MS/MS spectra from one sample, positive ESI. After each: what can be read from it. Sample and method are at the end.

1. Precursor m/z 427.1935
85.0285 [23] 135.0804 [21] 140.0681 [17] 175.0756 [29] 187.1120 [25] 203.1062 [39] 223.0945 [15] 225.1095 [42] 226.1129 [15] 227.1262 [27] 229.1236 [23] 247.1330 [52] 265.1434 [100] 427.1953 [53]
Ion C21H31O9+, likely [M+H]+ of C21H30O9; structure open. Estimated probability 0.92. Elutes at 93 s.
Fragment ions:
  85.0285: C4H5O2+
  175.0756: C11H11O2+
  187.1120: C13H15O+
  203.1062: C13H15O2+
  229.1236: C15H17O2+
  247.1330: C15H19O3+
  265.1434: C15H21O4+
  427.1953: precursor

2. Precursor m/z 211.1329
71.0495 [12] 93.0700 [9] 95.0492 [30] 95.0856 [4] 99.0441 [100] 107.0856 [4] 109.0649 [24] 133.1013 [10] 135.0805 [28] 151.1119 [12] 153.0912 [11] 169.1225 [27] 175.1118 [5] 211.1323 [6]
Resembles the [M+H-H2O]+ spectrum of 4-[(1S,2R,4S)-1,2,4-trihydroxy-2,6,6-trimethylcyclohexyl]but-3-en-2-one (CC(=O)C=CC1(O)C(C)(C)CC(O)CC1(C)O, m/z 225.1485); the precursor differs by -CH2. (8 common, 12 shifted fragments) Ion formula C12H19O3+. The link is tentative. Elutes at 105 s.
Fragment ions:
  71.0495: C4H7O+
  93.0700: C7H9+
  95.0492: C6H7O+
  95.0856: C7H11+
  99.0441: C5H7O2+
  107.0856: C8H11+
  109.0649: C7H9O+
  151.1119: C10H15O+
  153.0912: C9H13O2+
  169.1225: C10H17O2+
  211.1323: precursor

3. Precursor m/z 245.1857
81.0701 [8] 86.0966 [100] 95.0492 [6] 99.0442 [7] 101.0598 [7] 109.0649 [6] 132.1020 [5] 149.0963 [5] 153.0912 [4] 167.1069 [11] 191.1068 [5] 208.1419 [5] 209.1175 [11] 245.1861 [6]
Ion C12H25N2O3+, likely [M+H]+ of C12H24N2O3; structure open. Likely class: Carboxylic acids and derivatives. Estimated probability 0.99. Elutes at 118 s.
Structure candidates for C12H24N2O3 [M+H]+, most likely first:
  0.08 Leucylleucine, CC(C)CC(N)C(=O)NC(CC(C)C)C(=O)O
  0.04 H-Leu-Ile-OH, CCC(C)C(NC(=O)C(N)CC(C)C)C(=O)O
  0.03 Isoleucylisoleucine, CCC(C)C(N)C(=O)NC(C(=O)O)C(C)CC
  0.85 not listed
Fragment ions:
  81.0701: C6H9+
  86.0966: C5H12N+
  95.0492: C6H7O+
  99.0442: C5H7O2+
  101.0598: C5H9O2+
  109.0649: C7H9O+
  132.1020: C6H14NO2+
  153.0912: C9H13O2+
  167.1069: C10H15O2+
  245.1861: precursor

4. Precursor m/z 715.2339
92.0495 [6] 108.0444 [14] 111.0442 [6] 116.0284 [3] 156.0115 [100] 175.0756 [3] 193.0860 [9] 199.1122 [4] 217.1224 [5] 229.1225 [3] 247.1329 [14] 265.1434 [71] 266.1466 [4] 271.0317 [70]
Ion C26H43N4O17S+; neutral C26H42N4O17S, RDBE 8; structure open. Elutes at 127 s.
Fragment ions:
  92.0495: C6H6N+
  108.0444: C6H6NO+
  111.0442: C6H7O2+
  156.0115: C6H6NO2S+
  193.0860: C11H13O3+
  217.1224: C14H17O2+
  247.1329: C15H19O3+

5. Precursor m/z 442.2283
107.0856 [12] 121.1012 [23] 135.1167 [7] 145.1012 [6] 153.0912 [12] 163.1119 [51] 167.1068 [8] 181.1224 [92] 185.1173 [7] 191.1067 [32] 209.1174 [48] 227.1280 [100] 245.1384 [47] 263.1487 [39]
Ion C18H36NO11+, likely [M+NH4]+ of C18H32O11; structure open. Estimated probability 0.99. Elutes at 128 s.
Fragment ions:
  107.0856: C8H11+
  145.1012: C11H13+
  153.0912: C9H13O2+
  163.1119: C11H15O+
  167.1068: C10H15O2+
  181.1224: C11H17O2+
  185.1173: C10H17O3+
  191.1067: C12H15O2+
  209.1174: C12H17O3+
  227.1280: C12H19O4+
  245.1384: C12H21O5+
  263.1487: C12H23O6+

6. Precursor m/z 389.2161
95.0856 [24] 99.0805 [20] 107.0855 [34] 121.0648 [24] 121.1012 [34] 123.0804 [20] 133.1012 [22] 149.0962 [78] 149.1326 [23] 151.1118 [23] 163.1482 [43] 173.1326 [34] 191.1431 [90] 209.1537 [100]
Ion C19H33O8+, likely [M+H]+ of C19H32O8; structure open. Estimated probability 0.98. Elutes at 131 s.
Fragment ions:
  95.0856: C7H11+
  99.0805: C6H11O+
  107.0855: C8H11+
  121.0648: C8H9O+
  149.1326: C11H17+
  151.1118: C10H15O+
  163.1482: C12H19+
  173.1326: C13H17+
  191.1431: C13H19O+
  209.1537: C13H21O2+

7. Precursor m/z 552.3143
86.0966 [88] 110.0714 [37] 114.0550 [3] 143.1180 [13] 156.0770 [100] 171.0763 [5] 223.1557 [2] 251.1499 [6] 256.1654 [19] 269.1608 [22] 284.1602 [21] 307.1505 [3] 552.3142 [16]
The ion is C25H42N7O7+. Estimated probability 0.99. Elutes at 141 s.
Fragment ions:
  86.0966: C5H12N+
  110.0714: C5H8N3+
  143.1180: C7H15N2O+
  156.0770: C6H10N3O2+
  171.0763: C7H11N2O3+
  256.1654: C12H22N3O3+
  284.1602: C13H22N3O4+
  552.3142: precursor

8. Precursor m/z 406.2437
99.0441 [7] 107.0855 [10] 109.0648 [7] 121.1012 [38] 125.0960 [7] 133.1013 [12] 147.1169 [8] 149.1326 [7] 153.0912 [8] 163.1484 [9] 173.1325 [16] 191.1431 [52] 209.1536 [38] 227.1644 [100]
Ion C19H36NO8+, likely [M+NH4]+ of C19H32O8; structure open. Estimated probability 0.97. Elutes at 144 s.
Fragment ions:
  99.0441: C5H7O2+
  107.0855: C8H11+
  109.0648: C7H9O+
  147.1169: C11H15+
  149.1326: C11H17+
  153.0912: C9H13O2+
  163.1484: C12H19+
  173.1325: C13H17+
  191.1431: C13H19O+
  209.1536: C13H21O2+
  227.1644: C13H23O3+

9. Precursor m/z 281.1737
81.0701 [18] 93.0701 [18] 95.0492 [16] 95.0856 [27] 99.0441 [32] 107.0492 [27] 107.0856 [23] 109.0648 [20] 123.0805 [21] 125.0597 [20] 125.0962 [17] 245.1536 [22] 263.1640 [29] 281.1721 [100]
Unknown. Elutes at 171 s.

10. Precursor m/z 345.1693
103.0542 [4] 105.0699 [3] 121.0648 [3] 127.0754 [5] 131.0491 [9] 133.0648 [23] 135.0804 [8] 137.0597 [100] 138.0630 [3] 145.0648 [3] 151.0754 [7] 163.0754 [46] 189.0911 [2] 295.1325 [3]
Ion C20H25O5+, likely [M+H]+ of C20H24O5; structure open. Estimated probability 0.94. Elutes at 172 s.
Fragment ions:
  127.0754: C7H11O2+
  131.0491: C9H7O+
  133.0648: C9H9O+
  137.0597: C8H9O2+
  151.0754: C9H11O2+
  163.0754: C10H11O2+

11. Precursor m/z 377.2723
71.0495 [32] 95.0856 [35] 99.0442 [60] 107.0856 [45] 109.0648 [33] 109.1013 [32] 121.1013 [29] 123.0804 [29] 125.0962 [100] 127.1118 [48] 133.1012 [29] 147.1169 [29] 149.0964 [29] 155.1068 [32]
Formula only (level 4): ion C20H41O4S+; adduct uncertain. Elutes at 219 s.
Fragment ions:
  71.0495: C4H7O+
  95.0856: C7H11+
  99.0442: C5H7O2+
  107.0856: C8H11+
  109.0648: C7H9O+
  109.1013: C8H13+
  127.1118: C8H15O+
  147.1169: C11H15+
  155.1068: C9H15O2+

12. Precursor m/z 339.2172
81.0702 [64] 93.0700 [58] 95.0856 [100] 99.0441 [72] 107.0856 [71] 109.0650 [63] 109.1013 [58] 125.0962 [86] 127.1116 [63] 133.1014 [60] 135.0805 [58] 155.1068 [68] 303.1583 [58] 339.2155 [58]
The ion is C19H31O5+. Estimated probability 1.00. Elutes at 226 s.
Fragment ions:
  81.0702: C6H9+
  93.0700: C7H9+
  95.0856: C7H11+
  99.0441: C5H7O2+
  107.0856: C8H11+
  109.0650: C7H9O+
  109.1013: C8H13+
  127.1116: C8H15O+
  155.1068: C9H15O2+
  339.2155: precursor

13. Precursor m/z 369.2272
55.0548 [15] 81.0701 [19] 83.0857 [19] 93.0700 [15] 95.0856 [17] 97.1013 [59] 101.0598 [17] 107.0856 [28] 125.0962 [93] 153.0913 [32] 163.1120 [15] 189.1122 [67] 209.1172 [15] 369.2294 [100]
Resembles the [M+H-H2O]+ spectrum of 2-[5-[2-[2-[5-(2-oxopropyl)oxolan-2-yl]propanoyloxy]butyl]oxolan-2-yl]propanoic acid (CCC(CC1CCC(C(C)C(=O)O)O1)OC(=O)C(C)C1CCC(CC(C)=O)O1, m/z 381.2272); the precursor differs by -C. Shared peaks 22, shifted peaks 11. That gives C20H33O6+. The scaffold is a hypothesis. Elutes at 229 s.
Fragment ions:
  55.0548: C4H7+
  81.0701: C6H9+
  83.0857: C6H11+
  93.0700: C7H9+
  95.0856: C7H11+
  97.1013: C7H13+
  101.0598: C5H9O2+
  107.0856: C8H11+
  153.0913: C9H13O2+
  163.1120: C11H15O+
  189.1122: C9H17O4+
  369.2294: precursor

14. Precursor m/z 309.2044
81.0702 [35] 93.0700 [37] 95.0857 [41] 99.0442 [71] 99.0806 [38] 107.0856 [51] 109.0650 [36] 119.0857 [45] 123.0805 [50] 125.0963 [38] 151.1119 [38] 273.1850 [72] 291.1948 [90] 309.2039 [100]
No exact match. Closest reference: FA 18:3;O2 ([M+H-H2O]+ 293.2111), shifted by +15.9949 (+O). (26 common, 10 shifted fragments) Ion formula C18H29O4+. The formula is firmer than the structure. Elutes at 229 s.
Fragment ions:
  81.0702: C6H9+
  93.0700: C7H9+
  95.0857: C7H11+
  99.0442: C5H7O2+
  99.0806: C6H11O+
  107.0856: C8H11+
  109.0650: C7H9O+
  119.0857: C9H11+
  151.1119: C10H15O+
  291.1948: C18H27O3+
  309.2039: precursor

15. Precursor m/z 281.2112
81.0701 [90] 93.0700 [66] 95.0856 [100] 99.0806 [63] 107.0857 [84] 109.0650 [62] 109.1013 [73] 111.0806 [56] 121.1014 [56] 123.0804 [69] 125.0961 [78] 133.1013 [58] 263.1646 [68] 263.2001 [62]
The ion is C17H29O3+. Estimated probability 1.00. Elutes at 244 s.
Fragment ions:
  81.0701: C6H9+
  93.0700: C7H9+
  95.0856: C7H11+
  99.0806: C6H11O+
  107.0857: C8H11+
  109.0650: C7H9O+
  109.1013: C8H13+
  111.0806: C7H11O+
  263.2001: C17H27O2+

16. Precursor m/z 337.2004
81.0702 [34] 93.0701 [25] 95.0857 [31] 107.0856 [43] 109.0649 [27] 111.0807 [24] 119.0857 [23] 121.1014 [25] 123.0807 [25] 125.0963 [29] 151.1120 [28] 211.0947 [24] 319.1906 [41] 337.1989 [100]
Best ion formula, uncertain: C19H29O5+. Estimated probability 0.83. Elutes at 245 s.
Fragment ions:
  81.0702: C6H9+
  93.0701: C7H9+
  95.0857: C7H11+
  107.0856: C8H11+
  109.0649: C7H9O+
  111.0807: C7H11O+
  119.0857: C9H11+
  151.1120: C10H15O+
  319.1906: C19H27O4+
  337.1989: precursor

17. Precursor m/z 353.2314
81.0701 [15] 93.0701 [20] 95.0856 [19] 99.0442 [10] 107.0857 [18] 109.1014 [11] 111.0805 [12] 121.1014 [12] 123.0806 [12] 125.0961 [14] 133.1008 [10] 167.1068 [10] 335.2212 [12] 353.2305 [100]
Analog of 4-acetyloxy-8-(3-oxo-2-pent-2-enylcyclopenten-1-yl)octanoic acid (CCC=CCC1=C(CCCCC(CCC(=O)O)OC(C)=O)CCC1=O); mass difference +2.0157, +H2. (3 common, 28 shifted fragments) Formula C20H32O5, [M+H]+. The link is tentative. Elutes at 253 s.
Fragment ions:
  81.0701: C6H9+
  93.0701: C7H9+
  95.0856: C7H11+
  107.0857: C8H11+
  109.1014: C8H13+
  111.0805: C7H11O+
  353.2305: precursor

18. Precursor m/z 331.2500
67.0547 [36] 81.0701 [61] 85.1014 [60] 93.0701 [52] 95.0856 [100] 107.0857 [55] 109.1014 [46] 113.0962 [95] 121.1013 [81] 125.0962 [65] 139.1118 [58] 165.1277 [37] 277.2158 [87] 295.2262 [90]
Ion C18H35O5+, likely [M+H]+ of C18H34O5; structure open. Estimated probability 0.95. Elutes at 270 s.
Fragment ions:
  67.0547: C5H7+
  81.0701: C6H9+
  85.1014: C6H13+
  93.0701: C7H9+
  95.0856: C7H11+
  107.0857: C8H11+
  109.1014: C8H13+
  113.0962: C7H13O+
  139.1118: C9H15O+
  165.1277: C11H17O+
  277.2158: C18H29O2+
  295.2262: C18H31O3+

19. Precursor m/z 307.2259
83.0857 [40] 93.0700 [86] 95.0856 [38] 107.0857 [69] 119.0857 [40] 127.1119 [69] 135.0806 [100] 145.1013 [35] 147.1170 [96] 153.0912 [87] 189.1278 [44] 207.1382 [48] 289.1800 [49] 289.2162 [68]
The ion is C19H31O3+. Estimated probability 1.00. Elutes at 277 s.
Fragment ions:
  83.0857: C6H11+
  93.0700: C7H9+
  95.0856: C7H11+
  107.0857: C8H11+
  119.0857: C9H11+
  127.1119: C8H15O+
  145.1013: C11H13+
  147.1170: C11H15+
  153.0912: C9H13O2+
  189.1278: C13H17O+
  207.1382: C13H19O2+
  289.2162: C19H29O2+

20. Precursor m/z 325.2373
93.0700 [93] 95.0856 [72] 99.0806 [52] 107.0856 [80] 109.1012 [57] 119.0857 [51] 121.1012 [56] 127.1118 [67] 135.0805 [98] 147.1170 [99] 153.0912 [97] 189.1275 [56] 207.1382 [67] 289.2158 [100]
Ion C19H33O4+, likely [M+H]+ of C19H32O4; structure open. Estimated probability 0.87. Elutes at 277 s.
Fragment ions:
  93.0700: C7H9+
  95.0856: C7H11+
  99.0806: C6H11O+
  107.0856: C8H11+
  109.1012: C8H13+
  119.0857: C9H11+
  127.1118: C8H15O+
  147.1170: C11H15+
  153.0912: C9H13O2+
  207.1382: C13H19O2+
  289.2158: C19H29O2+

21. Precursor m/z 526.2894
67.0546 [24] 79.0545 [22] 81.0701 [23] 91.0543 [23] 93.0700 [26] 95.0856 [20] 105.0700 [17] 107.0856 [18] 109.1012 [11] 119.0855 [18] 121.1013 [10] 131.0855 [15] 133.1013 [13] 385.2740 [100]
C27H44NO7P, [M+H]+: LPE 22:6 or an isomer (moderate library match). The chain is known only by its carbons and double bonds. Elutes at 301 s.
Fragment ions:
  91.0543: C7H7+
  93.0700: C7H9+
  95.0856: C7H11+
  105.0700: C8H9+
  107.0856: C8H11+
  109.1012: C8H13+
  119.0855: C9H11+
  131.0855: C10H11+
  385.2740: C25H37O3+

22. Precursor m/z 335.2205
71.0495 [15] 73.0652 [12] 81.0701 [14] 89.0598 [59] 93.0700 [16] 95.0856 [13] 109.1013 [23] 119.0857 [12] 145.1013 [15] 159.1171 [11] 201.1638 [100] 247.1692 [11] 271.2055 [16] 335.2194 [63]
Unknown. Elutes at 305 s.

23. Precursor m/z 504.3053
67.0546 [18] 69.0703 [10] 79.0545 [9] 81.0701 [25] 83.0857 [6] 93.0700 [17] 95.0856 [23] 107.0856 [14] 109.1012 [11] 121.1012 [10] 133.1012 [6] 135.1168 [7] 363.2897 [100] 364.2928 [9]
The ion is C25H47NO7P+. Estimated probability 1.00. Elutes at 305 s.
Fragment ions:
  67.0546: C5H7+
  69.0703: C5H9+
  79.0545: C6H7+
  81.0701: C6H9+
  83.0857: C6H11+
  93.0700: C7H9+
  95.0856: C7H11+
  107.0856: C8H11+
  109.1012: C8H13+
  363.2897: C23H39O3+

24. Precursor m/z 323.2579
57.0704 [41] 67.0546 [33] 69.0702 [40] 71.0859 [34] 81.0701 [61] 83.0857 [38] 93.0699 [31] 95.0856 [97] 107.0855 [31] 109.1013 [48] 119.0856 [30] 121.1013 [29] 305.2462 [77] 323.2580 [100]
The ion is C20H35O3+. Estimated probability 1.00. Elutes at 318 s.
Fragment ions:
  57.0704: C4H9+
  67.0546: C5H7+
  69.0702: C5H9+
  71.0859: C5H11+
  81.0701: C6H9+
  83.0857: C6H11+
  93.0699: C7H9+
  95.0856: C7H11+
  107.0855: C8H11+
  109.1013: C8H13+
  119.0856: C9H11+
  305.2462: C20H33O2+
  323.2580: precursor

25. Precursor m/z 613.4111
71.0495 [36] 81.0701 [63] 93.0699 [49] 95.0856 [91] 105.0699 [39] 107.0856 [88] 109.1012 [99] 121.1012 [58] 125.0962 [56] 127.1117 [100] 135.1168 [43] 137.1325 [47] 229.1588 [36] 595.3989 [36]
The ion is C37H57O7+. Estimated probability 0.99. Elutes at 320 s.
Fragment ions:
  71.0495: C4H7O+
  81.0701: C6H9+
  93.0699: C7H9+
  95.0856: C7H11+
  105.0699: C8H9+
  107.0856: C8H11+
  109.1012: C8H13+
  127.1117: C8H15O+
  137.1325: C10H17+
  229.1588: C16H21O+
  595.3989: C37H55O6+

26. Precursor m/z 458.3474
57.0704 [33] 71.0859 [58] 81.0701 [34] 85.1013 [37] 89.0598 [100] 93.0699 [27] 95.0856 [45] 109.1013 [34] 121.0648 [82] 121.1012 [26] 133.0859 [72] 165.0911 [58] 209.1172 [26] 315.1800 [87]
The ion is C25H48NO6+. Estimated probability 0.99. Elutes at 325 s.
Fragment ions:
  57.0704: C4H9+
  71.0859: C5H11+
  81.0701: C6H9+
  85.1013: C6H13+
  93.0699: C7H9+
  95.0856: C7H11+
  109.1013: C8H13+
  121.0648: C8H9O+
  165.0911: C10H13O2+
  209.1172: C12H17O3+
  315.1800: C16H27O6+

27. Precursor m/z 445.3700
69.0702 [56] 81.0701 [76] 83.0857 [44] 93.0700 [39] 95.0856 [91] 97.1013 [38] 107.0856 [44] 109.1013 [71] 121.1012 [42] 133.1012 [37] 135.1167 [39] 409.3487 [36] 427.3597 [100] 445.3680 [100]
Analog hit: Ergosterol peroxide | CC(C)C(C)C=CC(C)C1CCC2C1(C)CCC1C23C=CC2(CC(O)CCC12C)OO3 | [M+H]+ | delta +16.0313 | +CH4. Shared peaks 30, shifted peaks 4. Likely C29H48O3, observed as [M+H]+. The formula is firmer than the structure. Elutes at 327 s.
Fragment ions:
  69.0702: C5H9+
  81.0701: C6H9+
  83.0857: C6H11+
  93.0700: C7H9+
  95.0856: C7H11+
  97.1013: C7H13+
  107.0856: C8H11+
  109.1013: C8H13+
  409.3487: C29H45O+
  427.3597: C29H47O2+
  445.3680: precursor

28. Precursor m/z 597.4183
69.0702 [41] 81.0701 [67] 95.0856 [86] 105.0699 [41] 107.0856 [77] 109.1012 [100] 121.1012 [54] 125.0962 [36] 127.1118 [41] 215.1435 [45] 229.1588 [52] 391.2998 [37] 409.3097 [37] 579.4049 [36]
C37H57O6+ fits the precursor and fragments; [M+H]+ of C37H56O6. Structure not assigned. Elutes at 329 s.
Fragment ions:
  69.0702: C5H9+
  81.0701: C6H9+
  95.0856: C7H11+
  105.0699: C8H9+
  107.0856: C8H11+
  109.1012: C8H13+
  127.1118: C8H15O+
  215.1435: C15H19O+
  229.1588: C16H21O+
  391.2998: C28H39O+
  409.3097: C28H41O2+
  579.4049: C37H55O5+

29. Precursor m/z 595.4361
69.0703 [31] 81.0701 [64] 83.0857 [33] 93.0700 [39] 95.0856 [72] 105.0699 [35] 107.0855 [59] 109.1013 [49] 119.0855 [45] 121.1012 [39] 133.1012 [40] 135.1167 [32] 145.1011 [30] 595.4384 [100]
Formula only (level 4): ion C38H59O5+; adduct uncertain. Elutes at 330 s.
Fragment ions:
  69.0703: C5H9+
  81.0701: C6H9+
  83.0857: C6H11+
  93.0700: C7H9+
  95.0856: C7H11+
  105.0699: C8H9+
  107.0855: C8H11+
  109.1013: C8H13+
  119.0855: C9H11+
  145.1011: C11H13+
  595.4384: precursor

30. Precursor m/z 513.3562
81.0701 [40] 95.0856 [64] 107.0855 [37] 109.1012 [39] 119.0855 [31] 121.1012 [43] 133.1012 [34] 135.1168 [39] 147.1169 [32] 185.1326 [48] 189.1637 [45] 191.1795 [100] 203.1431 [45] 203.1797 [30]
Precursor ion composition C32H49O5+; no structure assigned. Elutes at 333 s.
Fragment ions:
  81.0701: C6H9+
  95.0856: C7H11+
  107.0855: C8H11+
  109.1012: C8H13+
  119.0855: C9H11+
  147.1169: C11H15+
  185.1326: C14H17+
  189.1637: C14H21+
  191.1795: C14H23+
  203.1431: C14H19O+
  203.1797: C15H23+

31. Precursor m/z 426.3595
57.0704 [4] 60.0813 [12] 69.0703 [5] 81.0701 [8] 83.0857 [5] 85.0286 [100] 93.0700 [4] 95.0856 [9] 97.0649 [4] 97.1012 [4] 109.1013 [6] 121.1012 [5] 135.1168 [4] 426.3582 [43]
Fragments are those of a acylcarnitine. Mass fits CAR 18:1, C25H47NO4, as [M+H]+. Elutes at 334 s.
Fragment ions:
  60.0813: C3H10N+
  69.0703: C5H9+
  81.0701: C6H9+
  83.0857: C6H11+
  85.0286: C4H5O2+
  95.0856: C7H11+
  97.1012: C7H13+
  109.1013: C8H13+
  426.3582: precursor

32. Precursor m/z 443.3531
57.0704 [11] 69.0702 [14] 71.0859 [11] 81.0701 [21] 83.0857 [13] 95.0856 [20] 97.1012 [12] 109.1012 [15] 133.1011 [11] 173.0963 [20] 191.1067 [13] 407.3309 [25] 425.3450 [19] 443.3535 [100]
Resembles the [M+H-H2O]+ spectrum of cholestan-6-oxo-3,5-diol (LMST01010126) (CC(C)CCCC(C)C1CCC2C3CC(=O)C4(O)CC(O)CCC4(C)C3CCC12C, m/z 401.3414); the precursor differs by +C2H2O. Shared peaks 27, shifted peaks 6. Ion formula C29H47O3+. The link is tentative. Elutes at 338 s.
Fragment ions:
  57.0704: C4H9+
  69.0702: C5H9+
  71.0859: C5H11+
  81.0701: C6H9+
  83.0857: C6H11+
  95.0856: C7H11+
  97.1012: C7H13+
  109.1012: C8H13+
  173.0963: C12H13O+
  407.3309: C29H43O+
  443.3535: precursor

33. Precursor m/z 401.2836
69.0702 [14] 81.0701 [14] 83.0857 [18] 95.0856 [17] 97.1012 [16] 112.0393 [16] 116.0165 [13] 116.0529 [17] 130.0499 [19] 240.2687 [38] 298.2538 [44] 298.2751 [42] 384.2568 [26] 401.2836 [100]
Ion C21H41N2O3S+, likely [M+H]+ of C21H40N2O3S; structure open. Estimated probability 0.88. Elutes at 342 s.
Structure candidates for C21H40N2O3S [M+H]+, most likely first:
  0.19 CCCCCCCCCCCCCCCC1NC(C(=O)NCC(=O)O)CS1 (in silico)
  0.81 not listed
Fragment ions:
  69.0702: C5H9+
  81.0701: C6H9+
  83.0857: C6H11+
  95.0856: C7H11+
  97.1012: C7H13+
  112.0393: C5H6NO2+
  116.0165: C4H6NOS+
  116.0529: C5H10NS+
  130.0499: C5H8NO3+
  240.2687: C16H34N+
  298.2538: C21H32N+
  298.2751: C18H36NO2+
  384.2568: C21H38NO3S+
  401.2836: precursor

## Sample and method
Source: Homo sapiens
Mass spectrometer: Q Exactive
Sample: material: vagina; method: C18 positive ESI, Q Exactive; extract: ethanol-water (9:1); clinical group: healthy
Data set: Amerindians UrbanizationGradient
Tags: feces, urine, skin, urban
